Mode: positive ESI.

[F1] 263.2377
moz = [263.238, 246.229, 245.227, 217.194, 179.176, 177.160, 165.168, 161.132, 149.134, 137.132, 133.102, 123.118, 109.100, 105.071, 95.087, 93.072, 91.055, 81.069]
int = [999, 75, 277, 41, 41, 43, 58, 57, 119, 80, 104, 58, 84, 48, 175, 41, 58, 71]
assignment = ["C18H31O+ (precursor)", "", "C18H29+ (H2O lost)", "C16H25+ (C2H6O lost)", "", "", "", "C12H17+", "", "C10H17+", "C10H13+", "C9H15+", "C8H13+", "C8H9+", "C7H11+", "", "C7H7+", "C6H9+"]
Call: The ion is C18H31O+. (p = 1.00). Elutes at 5.9 min.

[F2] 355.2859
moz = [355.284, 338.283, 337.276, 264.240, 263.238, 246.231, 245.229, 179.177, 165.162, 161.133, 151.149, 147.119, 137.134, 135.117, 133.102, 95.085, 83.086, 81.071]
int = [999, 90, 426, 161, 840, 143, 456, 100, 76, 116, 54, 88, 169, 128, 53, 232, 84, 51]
assignment = ["C21H39O4+ (precursor)", "", "C21H37O3+ (H2O lost)", "", "C18H31O+ (C3H8O3 lost)", "", "", "", "", "C12H17+", "C11H19+", "", "", "C10H15+", "C10H13+", "C7H11+", "C6H11+", "C6H9+"]
Call: Likely formula C21H38O4 ([M+H]+, ion C21H39O4+). Likely class: Fatty Acyls. (p = 0.96). Elutes at 6.6 min.

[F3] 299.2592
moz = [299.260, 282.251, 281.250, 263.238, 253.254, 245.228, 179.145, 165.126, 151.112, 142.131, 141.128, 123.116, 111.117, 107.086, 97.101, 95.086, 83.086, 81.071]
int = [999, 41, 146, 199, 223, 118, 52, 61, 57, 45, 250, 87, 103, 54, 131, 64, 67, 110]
assignment = ["C18H35O3+ (precursor)", "", "", "C18H31O+ (2 H2O lost)", "C17H33O+ (CH2O2 lost)", "C18H29+ (3 H2O lost)", "", "", "C10H15O+", "", "C9H17O+", "C9H15+", "C8H15+", "C8H11+", "C7H13+", "C7H11+", "C6H11+", "C6H9+"]
Call: The ion is C18H35O3+. (p = 1.00). Elutes at 6.5 min.

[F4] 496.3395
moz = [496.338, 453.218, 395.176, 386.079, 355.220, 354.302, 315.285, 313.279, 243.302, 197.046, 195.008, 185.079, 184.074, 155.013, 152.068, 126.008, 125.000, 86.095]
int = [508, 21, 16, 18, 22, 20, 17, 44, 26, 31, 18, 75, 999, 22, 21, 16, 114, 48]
assignment = ["C24H51NO7P+ (precursor)", "", "", "", "", "", "", "", "", "", "", "", "C5H15NO4P+", "", "", "", "C2H6O4P+", ""]
Call: The ion is C24H51NO7P+. (p = 0.95). Elutes at 6.0 min.

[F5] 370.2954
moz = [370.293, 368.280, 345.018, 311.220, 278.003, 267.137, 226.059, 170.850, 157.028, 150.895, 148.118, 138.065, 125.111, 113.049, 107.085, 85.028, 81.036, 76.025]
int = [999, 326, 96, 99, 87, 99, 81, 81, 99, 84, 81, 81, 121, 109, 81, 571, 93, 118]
assignment = ["C21H40NO4+ (precursor)", "", "", "C18H31O4+ (C3H9N lost)", "", "", "", "", "", "", "", "", "", "", "C8H11+", "C4H5O2+", "", ""]
Call: acylcarnitine; CAR 14:1; C21H39NO4; [M+H]+. The chain is known only by its carbons and double bonds. Elutes at 5.2 min.

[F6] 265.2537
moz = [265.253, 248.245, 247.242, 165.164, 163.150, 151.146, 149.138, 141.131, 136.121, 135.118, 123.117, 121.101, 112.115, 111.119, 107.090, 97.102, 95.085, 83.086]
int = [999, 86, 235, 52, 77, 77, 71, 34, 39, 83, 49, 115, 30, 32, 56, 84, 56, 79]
assignment = ["C18H33O+ (precursor)", "", "C18H31+ (H2O lost)", "C12H21+", "", "", "", "", "", "C10H15+", "C9H15+", "C9H13+", "", "", "", "C7H13+", "C7H11+", "C6H11+"]
Call: The ion is C18H33O+. (p = 1.00). Elutes at 6.3 min.

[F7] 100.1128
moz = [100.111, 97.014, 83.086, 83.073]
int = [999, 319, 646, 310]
assignment = ["C6H14N+ (precursor)", "", "C6H11+ (NH3 lost)", ""]
Call: The ion is C6H14N+. (p = 0.92). Elutes at 8.9 min.

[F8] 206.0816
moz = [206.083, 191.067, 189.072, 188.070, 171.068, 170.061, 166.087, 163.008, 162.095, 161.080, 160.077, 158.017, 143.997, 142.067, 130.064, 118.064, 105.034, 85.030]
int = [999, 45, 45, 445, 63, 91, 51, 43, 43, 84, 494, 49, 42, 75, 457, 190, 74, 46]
assignment = ["C11H12NO3+ (precursor)", "", "", "C11H10NO2+ (H2O lost)", "", "C11H8NO+ (2 H2O lost)", "", "", "", "", "C10H10NO+ (CH2O2 lost)", "", "", "", "", "C8H8N+ (C3H4O3 lost)", "", ""]
Call: Formula C11H11NO3, ion [M+H]+. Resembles Indolelactic acid (O=C(O)C(O)Cc1c[nH]c2ccccc12) but not peak for peak; possibly an isomer. Elutes at 2.6 min.

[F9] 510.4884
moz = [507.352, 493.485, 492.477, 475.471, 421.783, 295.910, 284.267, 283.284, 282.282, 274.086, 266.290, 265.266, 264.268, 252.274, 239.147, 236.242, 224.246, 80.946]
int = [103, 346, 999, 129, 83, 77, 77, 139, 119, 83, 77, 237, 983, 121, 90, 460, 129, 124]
assignment = ["", "", "C32H62NO2+ (H2O lost)", "", "", "", "", "", "", "", "", "", "C18H34N+", "", "", "", "", ""]
Call: Level 3: Cer 18:1;O2/14:0 | C32H63NO3 | [M+H]+. Double-bond positions are not determined. Elutes at 9.2 min.

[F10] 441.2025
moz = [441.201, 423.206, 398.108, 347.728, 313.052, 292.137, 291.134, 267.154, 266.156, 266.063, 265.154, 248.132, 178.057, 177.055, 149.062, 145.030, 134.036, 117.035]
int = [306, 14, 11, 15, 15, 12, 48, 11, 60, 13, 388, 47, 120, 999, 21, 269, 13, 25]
assignment = ["C24H29N2O6+ (precursor)", "", "", "", "", "", "C15H19N2O4+ from *C(=O)NCCCCNC(=O)C=Cc1ccc(O)c(OC)c1", "", "", "", "C14H21N2O3+ from *NCCCCNC(=O)C=Cc1ccc(O)c(OC)c1", "", "", "C10H9O3+ feruloyl acylium", "", "C9H5O2+", "", "C8H5O+"]
Call: Neutral formula C24H28N2O6 ([M+H]+); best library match Diferuloyl putrescine, SMILES COc1cc(C=CC(=O)NCCCCNC(=O)C=Cc2ccc(O)c(OC)c2)ccc1O. Class: Phenols. Elutes at 3.4 min.

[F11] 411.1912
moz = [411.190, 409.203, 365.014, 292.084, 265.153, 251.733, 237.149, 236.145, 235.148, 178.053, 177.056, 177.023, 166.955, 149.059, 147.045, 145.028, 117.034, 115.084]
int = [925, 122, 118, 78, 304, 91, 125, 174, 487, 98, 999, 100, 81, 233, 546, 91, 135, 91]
assignment = ["C23H27N2O5+ (precursor)", "", "", "", "C14H21N2O3+", "", "C14H21O3+", "", "C18H19+", "", "", "", "", "C9H9O2+", "C9H7O2+", "C9H5O2+", "C8H5O+", ""]
Call: Likely formula C23H26N2O5 ([M+H]+, ion C23H27N2O5+). Likely class: Cinnamic acids and derivatives. (p = 0.95). Elutes at 3.4 min.
Ranked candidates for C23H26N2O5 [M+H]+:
  COc1cc(C=CC(=O)NCCCCNC(=O)C=Cc2ccc(O)cc2)ccc1O, p=0.44
  Coumaroyl feruloylputrescine, COc1cc(C=CC(=O)N(CCCCN)C(=O)C=Cc2ccc(O)cc2)ccc1O, p=0.13
  none of these, p=0.43

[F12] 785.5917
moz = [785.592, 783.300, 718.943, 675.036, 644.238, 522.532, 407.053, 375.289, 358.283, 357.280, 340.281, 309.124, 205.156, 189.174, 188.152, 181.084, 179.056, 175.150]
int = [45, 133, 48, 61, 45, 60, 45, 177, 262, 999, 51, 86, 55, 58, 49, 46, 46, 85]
assignment = ["C48H81O8+ (precursor)", "", "", "", "", "", "", "C24H39O3+", "", "C24H37O2+", "", "", "", "", "", "", "C6H11O6+", "C13H19+"]
Call: The ion is C48H81O8+. (p = 0.98). Elutes at 5.2 min.

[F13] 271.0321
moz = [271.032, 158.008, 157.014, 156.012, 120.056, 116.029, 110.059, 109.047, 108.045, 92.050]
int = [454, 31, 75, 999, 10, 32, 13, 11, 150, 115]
assignment = ["C9H11N4O2S2+ (precursor)", "", "", "C6H6NO2S+ from *S(=O)(=O)c1ccc(N)cc1", "", "", "", "", "C6H6NO+", "C6H6N+ from *c1ccc(N)cc1"]
Call: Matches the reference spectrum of sulfamethizole. Formula C9H10N4O2S2, ion [M+H]+, structure Cc1nnc(NS(=O)(=O)c2ccc(N)cc2)s1. (Benzenoids / Benzene and substituted derivatives). Elutes at 2.2 min.

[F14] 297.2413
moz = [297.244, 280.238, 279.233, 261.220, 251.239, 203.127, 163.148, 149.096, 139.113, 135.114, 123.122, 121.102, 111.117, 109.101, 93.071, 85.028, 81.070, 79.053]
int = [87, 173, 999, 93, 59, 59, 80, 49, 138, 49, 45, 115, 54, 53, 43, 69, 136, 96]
assignment = ["C18H33O3+ (precursor)", "", "C18H31O2+ (H2O lost)", "C18H29O+ (2 H2O lost)", "", "", "C12H19+", "C10H13O+", "", "", "", "C9H13+", "C8H15+", "C8H13+", "", "C4H5O2+", "C6H9+", "C6H7+"]
Call: The ion is C18H33O3+. (p = 0.97). Elutes at 6.1 min.

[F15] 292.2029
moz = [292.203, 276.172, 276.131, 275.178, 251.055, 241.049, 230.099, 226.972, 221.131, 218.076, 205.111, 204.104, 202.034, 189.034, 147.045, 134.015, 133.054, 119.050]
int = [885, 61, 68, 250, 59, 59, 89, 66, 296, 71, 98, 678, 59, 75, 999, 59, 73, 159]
assignment = ["C16H26N3O2+ (precursor)", "C15H22N3O2+ (CH4 lost)", "", "C16H23N2O2+ (NH3 lost)", "", "", "", "", "", "", "", "C12H14NO2+ (C4H12N2 lost)", "", "", "C9H7O2+", "", "", "C8H7O+"]
Call: The ion is C16H26N3O2+. May be an in-source fragment. (p = 1.00). Elutes at 2.8 min.

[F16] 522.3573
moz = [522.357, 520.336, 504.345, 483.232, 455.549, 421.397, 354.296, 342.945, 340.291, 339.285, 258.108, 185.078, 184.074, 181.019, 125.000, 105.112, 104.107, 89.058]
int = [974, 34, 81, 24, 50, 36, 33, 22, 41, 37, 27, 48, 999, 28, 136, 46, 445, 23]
assignment = ["C26H53NO7P+ (precursor)", "", "C26H51NO6P+ (H2O lost)", "", "", "", "", "", "", "", "", "", "C5H15NO4P+", "", "C2H6O4P+", "", "C5H14NO+", ""]
Call: Fragments are those of a lysophosphatidylcholine. Mass fits LPC 18:1, C26H52NO7P, as [M+H]+. The chain is known only by its carbons and double bonds. Elutes at 6.4 min.

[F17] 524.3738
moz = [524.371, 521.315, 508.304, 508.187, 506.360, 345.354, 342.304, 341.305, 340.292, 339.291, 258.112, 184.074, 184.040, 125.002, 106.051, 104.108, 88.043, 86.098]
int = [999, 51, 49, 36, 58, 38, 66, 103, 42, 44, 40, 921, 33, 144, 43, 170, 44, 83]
assignment = ["C26H55NO7P+ (precursor)", "", "", "", "C26H53NO6P+ (H2O lost)", "C25H45+", "", "C21H41O3+", "", "C21H39O3+", "", "C5H15NO4P+", "", "", "C3H8NO3+", "C5H14NO+", "", ""]
Call: LPC 18:0, C26H54NO7P, [M+H]+; lysophosphatidylcholine by its class-specific fragments. Elutes at 7.0 min.

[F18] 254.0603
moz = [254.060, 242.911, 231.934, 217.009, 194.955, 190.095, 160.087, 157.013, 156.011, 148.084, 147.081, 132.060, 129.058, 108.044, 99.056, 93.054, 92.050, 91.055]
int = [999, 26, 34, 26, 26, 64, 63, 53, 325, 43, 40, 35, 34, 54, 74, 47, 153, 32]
assignment = ["C10H12N3O3S+ (precursor)", "", "", "", "", "", "C9H10N3+ (CH2O3S lost)", "", "C6H6NO2S+ (C4H6N2O lost)", "", "", "", "", "C6H6NO+", "C4H7N2O+", "", "C6H6N+", "C7H7+"]
Call: Likely formula C10H11N3O3S ([M+H]+, ion C10H12N3O3S+). Likely class: Benzene and substituted derivatives. (p = 1.00). Elutes at 2.7 min.

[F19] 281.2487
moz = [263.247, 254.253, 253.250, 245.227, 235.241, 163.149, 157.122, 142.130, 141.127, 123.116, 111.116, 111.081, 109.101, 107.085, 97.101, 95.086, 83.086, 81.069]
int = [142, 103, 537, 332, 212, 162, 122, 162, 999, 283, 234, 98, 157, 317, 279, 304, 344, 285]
assignment = ["", "", "", "C18H29+ (2 H2O lost)", "C17H31+ (CH2O2 lost)", "C12H19+", "C9H17O2+", "", "C9H17O+", "C9H15+", "C8H15+", "C7H11O+", "C8H13+", "C8H11+", "C7H13+", "C7H11+", "C6H11+", "C6H9+"]
Call: The ion is C18H33O2+. (p = 1.00). Elutes at 6.5 min.

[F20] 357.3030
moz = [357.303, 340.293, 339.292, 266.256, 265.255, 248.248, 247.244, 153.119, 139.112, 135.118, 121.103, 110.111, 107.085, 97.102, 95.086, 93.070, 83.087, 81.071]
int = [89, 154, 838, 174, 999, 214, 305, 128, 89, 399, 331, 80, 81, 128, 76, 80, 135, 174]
assignment = ["C21H41O4+ (precursor)", "", "C21H39O3+ (H2O lost)", "", "C18H33O+ (C3H8O3 lost)", "", "C18H31+", "", "C9H15O+", "C10H15+", "", "", "C8H11+", "C7H13+", "C7H11+", "C7H9+", "", "C6H9+"]
Call: Tentative: MG 18:1 (C21H40O4, [M+H]+). Double-bond position and branching are not determined. (monoacylglycerol). Elutes at 7.1 min.

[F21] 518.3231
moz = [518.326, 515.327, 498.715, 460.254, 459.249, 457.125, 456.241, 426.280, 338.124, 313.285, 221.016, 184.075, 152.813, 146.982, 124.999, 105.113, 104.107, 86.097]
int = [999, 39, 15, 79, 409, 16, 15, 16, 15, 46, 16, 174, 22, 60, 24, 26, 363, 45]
assignment = ["C24H50NNaO7P+ (precursor)", "", "", "", "C21H41NaO7P+ (C3H9N lost)", "", "", "", "", "", "", "C12H10NO+", "", "C2H5NaO4P+", "", "", "C5H14NO+", "C5H12N+"]
Call: The ion is C24H50NNaO7P+. Likely class: Glycerophospholipids. (p = 0.97). Elutes at 6.2 min.

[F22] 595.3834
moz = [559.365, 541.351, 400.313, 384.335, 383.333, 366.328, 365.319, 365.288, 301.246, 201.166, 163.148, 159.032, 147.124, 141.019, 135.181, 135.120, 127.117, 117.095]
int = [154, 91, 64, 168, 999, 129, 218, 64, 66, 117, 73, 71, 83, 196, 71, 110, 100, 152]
assignment = ["C33H51O7+ (2 H2O lost)", "C33H49O6+ (3 H2O lost)", "", "", "C27H43O+", "", "C27H41+", "C19H41O6+", "", "", "C12H19+", "", "", "C6H5O4+", "", "", "", ""]
Call: The ion is C33H55O9+. Likely class: Steroids and steroid derivatives. (p = 0.90). Elutes at 4.8 min.

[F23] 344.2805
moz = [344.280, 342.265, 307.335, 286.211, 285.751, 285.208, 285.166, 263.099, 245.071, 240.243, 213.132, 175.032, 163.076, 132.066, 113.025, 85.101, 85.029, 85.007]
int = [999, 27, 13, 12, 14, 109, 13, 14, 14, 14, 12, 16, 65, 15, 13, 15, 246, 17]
assignment = ["C19H38NO4+ (precursor)", "", "", "", "", "C16H29O4+ (C3H9N lost)", "", "", "", "", "", "", "C10H11O2+", "C5H10NO3+", "", "C6H13+", "C4H5O2+", ""]
Call: The ion is C19H38NO4+. Likely class: Fatty Acyls. (p = 0.99). Elutes at 5.0 min.

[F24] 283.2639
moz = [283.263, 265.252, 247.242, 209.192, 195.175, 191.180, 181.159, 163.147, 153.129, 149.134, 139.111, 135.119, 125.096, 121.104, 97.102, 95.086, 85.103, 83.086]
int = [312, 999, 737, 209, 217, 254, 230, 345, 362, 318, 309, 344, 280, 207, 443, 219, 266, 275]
assignment = ["C18H35O2+ (precursor)", "C18H33O+ (H2O lost)", "C18H31+ (2 H2O lost)", "", "C13H23O+ (C5H12O lost)", "", "C12H21O+", "", "", "C11H17+", "C9H15O+", "", "C8H13O+", "", "C7H13+", "C7H11+", "", "C6H11+"]
Call: The ion is C18H35O2+. (p = 1.00). Elutes at 6.3 min.

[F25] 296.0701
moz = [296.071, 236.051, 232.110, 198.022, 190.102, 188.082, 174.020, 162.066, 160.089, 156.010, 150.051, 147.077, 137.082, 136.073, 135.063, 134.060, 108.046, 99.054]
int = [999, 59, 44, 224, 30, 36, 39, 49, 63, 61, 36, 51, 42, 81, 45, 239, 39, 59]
assignment = ["C12H14N3O4S+ (precursor)", "", "C12H14N3O2+ (O2S lost)", "C8H8NO3S+ (C4H6N2O lost)", "", "C10H10N3O+", "", "C8H8N3O+", "", "", "C3H8N3O4+", "", "", "", "", "C8H8NO+", "C6H6NO+", ""]
Call: Tentative: Acetyl-sulfamethoxazole (C12H13N3O4S, [M+H]+), CC(=O)Nc1ccc(S(=O)(=O)Nc2cc(C)on2)cc1, or a close isomer. Class: Benzene and substituted derivatives. Elutes at 3.0 min.

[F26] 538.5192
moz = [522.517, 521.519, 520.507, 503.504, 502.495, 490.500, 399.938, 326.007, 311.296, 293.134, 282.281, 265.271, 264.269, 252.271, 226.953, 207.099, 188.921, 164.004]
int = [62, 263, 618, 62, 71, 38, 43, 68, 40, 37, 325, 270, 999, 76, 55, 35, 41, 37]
assignment = ["", "", "C34H66NO2+ (H2O lost)", "", "C34H64NO+ (2 H2O lost)", "", "", "", "C20H39O2+", "", "C18H36NO+", "", "C18H34N+", "", "", "", "", ""]
Call: [M+H]+ of Cer 18:1;O2/16:0, C34H67NO3 (rule-based lipid annotation). Double-bond positions are not determined. Elutes at 9.7 min.

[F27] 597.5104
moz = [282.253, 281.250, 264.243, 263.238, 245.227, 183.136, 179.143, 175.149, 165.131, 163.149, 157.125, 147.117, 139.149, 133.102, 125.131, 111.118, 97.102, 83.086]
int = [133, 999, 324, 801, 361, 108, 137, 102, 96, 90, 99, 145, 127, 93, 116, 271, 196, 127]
assignment = ["", "C18H33O2+", "", "C18H31O+", "C18H29+", "", "C12H19O+", "C13H19+", "", "C12H19+", "", "C11H15+", "C10H19+", "C10H13+", "", "C8H15+", "C7H13+", "C6H11+"]
Call: The ion is C36H69O6+. Likely class: Fatty Acyls. (p = 0.99). Elutes at 6.0 min.

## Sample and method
Species: Homo sapiens
Mass spectrometer: impact
Time: day 2
Extract: ethanol-water (9:1)
Material: feces
Clinical group: healthy
Method: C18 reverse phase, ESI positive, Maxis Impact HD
Study: Malawi Legume Study
